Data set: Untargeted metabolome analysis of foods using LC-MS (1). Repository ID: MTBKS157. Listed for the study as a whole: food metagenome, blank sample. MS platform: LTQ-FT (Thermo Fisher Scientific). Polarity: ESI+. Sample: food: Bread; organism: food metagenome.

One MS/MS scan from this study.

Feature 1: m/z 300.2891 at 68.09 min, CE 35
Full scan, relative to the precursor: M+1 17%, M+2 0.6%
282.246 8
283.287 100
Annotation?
The ion is C18H38NO2+. (p = 0.97)
